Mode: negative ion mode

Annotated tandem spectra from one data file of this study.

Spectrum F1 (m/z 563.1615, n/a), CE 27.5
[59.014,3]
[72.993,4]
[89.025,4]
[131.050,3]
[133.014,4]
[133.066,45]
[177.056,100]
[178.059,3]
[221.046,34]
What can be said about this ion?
The ion is C23H31O16-.
Peak formulas, by exact mass: 221.046 C11H9O5- | 177.056 C10H9O3- | 133.066 C9H9O- | 133.014 C4H5O5- | 72.993 C2HO3-

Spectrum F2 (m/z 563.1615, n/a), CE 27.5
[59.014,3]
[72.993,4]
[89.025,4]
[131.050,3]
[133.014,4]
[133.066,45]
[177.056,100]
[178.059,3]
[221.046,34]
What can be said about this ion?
The ion is C23H31O16-.
Peak formulas, by exact mass: 221.046 C11H9O5- | 177.056 C10H9O3- | 133.066 C9H9O- | 133.014 C4H5O5- | 72.993 C2HO3-

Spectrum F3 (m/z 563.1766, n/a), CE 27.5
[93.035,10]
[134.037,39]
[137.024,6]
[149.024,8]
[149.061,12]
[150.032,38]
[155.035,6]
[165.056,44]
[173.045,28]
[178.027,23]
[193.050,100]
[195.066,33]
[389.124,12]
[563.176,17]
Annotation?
C27H31O13-; most likely C27H32O13 as [M-H]-. No structure assigned.
Peak formulas, by exact mass: 563.176 precursor | 389.124 C20H21O8- | 195.066 C10H11O4- | 193.050 C10H9O4- | 178.027 C9H6O4-• | 173.045 C7H9O5- | 165.056 C9H9O3- | 155.035 C7H7O4- | 150.032 C8H6O3-• | 149.061 C9H9O2- | 149.024 C8H5O3- | 137.024 C7H5O3- | 134.037 C8H6O2-• | 93.035 C6H5O-

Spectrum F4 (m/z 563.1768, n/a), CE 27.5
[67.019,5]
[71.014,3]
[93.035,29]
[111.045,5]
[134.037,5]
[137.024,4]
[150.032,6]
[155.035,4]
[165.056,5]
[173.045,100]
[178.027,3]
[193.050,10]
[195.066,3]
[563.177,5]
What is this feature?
C27H31O13-; most likely C27H32O13 as [M-H]-. No structure assigned.
Peak formulas, by exact mass: 563.177 precursor | 193.050 C10H9O4- | 173.045 C7H9O5- | 165.056 C9H9O3- | 155.035 C7H7O4- | 137.024 C7H5O3- | 111.045 C6H7O2- | 93.035 C6H5O- | 67.019 C4H3O-

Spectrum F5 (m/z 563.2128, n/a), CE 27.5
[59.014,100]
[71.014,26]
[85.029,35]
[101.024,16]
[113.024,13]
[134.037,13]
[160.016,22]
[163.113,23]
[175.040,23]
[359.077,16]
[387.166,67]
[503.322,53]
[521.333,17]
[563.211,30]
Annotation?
The ion is C28H35O12-. Likely class: Fatty Acyls.
Peak formulas, by exact mass: 563.211 precursor | 387.166 C18H27O9- | 359.077 C18H15O8- | 175.040 C10H7O3- | 163.113 C11H15O- | 134.037 C8H6O2-• | 113.024 C5H5O3- | 101.024 C4H5O3- | 85.029 C4H5O2- | 71.014 C3H3O2- | 59.014 C2H3O2-

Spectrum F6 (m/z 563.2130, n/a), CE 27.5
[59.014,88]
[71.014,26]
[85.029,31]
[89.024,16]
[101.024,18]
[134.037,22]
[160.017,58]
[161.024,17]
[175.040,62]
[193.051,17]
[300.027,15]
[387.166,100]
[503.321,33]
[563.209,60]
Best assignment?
Unassigned.

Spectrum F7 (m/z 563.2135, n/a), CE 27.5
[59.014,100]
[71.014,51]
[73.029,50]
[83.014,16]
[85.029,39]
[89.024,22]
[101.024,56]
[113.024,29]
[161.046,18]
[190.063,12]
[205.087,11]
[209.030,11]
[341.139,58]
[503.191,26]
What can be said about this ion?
The ion is C28H35O12-.
Peak formulas, by exact mass: 341.139 C20H21O5- | 209.030 C6H9O8- | 205.087 C12H13O3- | 190.063 C11H10O3-• | 161.046 C6H9O5- | 113.024 C5H5O3- | 101.024 C4H5O3- | 89.024 C3H5O3- | 85.029 C4H5O2- | 83.014 C4H3O2- | 73.029 C3H5O2- | 71.014 C3H3O2- | 59.014 C2H3O2-

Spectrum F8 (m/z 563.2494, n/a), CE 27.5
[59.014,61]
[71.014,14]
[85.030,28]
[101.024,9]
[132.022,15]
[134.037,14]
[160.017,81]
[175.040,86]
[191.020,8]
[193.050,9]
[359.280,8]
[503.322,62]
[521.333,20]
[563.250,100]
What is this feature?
C29H39O11-; most likely C29H40O11 as [M-H]-. No structure assigned.
Peak formulas, by exact mass: 563.250 precursor | 193.050 C10H9O4- | 191.020 C6H7O7- | 175.040 C10H7O3- | 134.037 C8H6O2-• | 101.024 C4H5O3- | 85.030 C4H5O2- | 71.014 C3H3O2- | 59.014 C2H3O2-

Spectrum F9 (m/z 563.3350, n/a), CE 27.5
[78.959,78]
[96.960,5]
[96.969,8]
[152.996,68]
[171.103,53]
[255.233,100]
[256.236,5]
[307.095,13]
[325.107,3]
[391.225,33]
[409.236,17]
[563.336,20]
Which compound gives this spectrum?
The ion is C28H52O9P-. Likely class: Glycerophospholipids.
Peak formulas, by exact mass: 563.336 precursor | 409.236 C19H38O7P- | 391.225 C19H36O6P- | 307.095 C12H20O7P- | 255.233 C16H31O2- | 171.103 C9H15O3- | 152.996 C3H6O5P- | 96.969 H2O4P- | 78.959 O3P-

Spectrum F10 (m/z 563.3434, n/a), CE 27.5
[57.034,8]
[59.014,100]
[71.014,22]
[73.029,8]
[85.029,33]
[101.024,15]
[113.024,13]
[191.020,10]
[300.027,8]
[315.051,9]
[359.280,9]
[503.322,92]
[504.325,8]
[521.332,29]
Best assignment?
The ion is C28H51O11-.
Peak formulas, by exact mass: 521.332 C26H49O10- | 503.322 C26H47O9- | 359.280 C20H39O5- | 191.020 C6H7O7- | 113.024 C5H5O3- | 101.024 C4H5O3- | 85.029 C4H5O2- | 73.029 C3H5O2- | 71.014 C3H3O2- | 59.014 C2H3O2- | 57.034 C3H5O-

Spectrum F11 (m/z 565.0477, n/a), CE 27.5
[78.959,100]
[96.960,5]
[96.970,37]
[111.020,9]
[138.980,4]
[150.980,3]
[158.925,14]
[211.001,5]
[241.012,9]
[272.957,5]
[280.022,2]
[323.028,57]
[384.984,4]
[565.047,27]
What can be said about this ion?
[M-H]-, C15H24N2O17P2, O=c1ccn(C2OC(COP(=O)(O)OP(=O)(O)OC3OC(CO)C(O)C(O)C3O)C(O)C2O)c(=O)[nH]1, Uridine diphosphate glucose [level 2] No standard was run, so an isomer is possible. (Nucleosides, nucleotides, and analogues > Pyrimidine nucleotides).
Peak formulas, by exact mass: 565.047 precursor | 384.984 C9H11N2O11P2- | 323.028 C9H12N2O9P- | 211.001 C5H8O7P- | 150.980 C3H4O5P- | 138.980 C2H4O5P- | 111.020 C4H3N2O2- | 96.970 H2O4P- | 78.959 O3P-

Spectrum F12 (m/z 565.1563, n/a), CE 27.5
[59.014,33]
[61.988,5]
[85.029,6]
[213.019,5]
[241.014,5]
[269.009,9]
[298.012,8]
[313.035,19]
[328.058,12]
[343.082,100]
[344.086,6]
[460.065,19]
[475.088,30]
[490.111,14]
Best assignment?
C26H29O14-; most likely C24H26O12 as [M+CH3COO]-. No structure assigned.
Peak formulas, by exact mass: 490.111 C23H22O12-• | 475.088 C22H19O12- | 460.065 C21H16O12-• | 343.082 C18H15O7- | 328.058 C17H12O7-• | 313.035 C16H9O7- | 85.029 C4H5O2- | 59.014 C2H3O2-
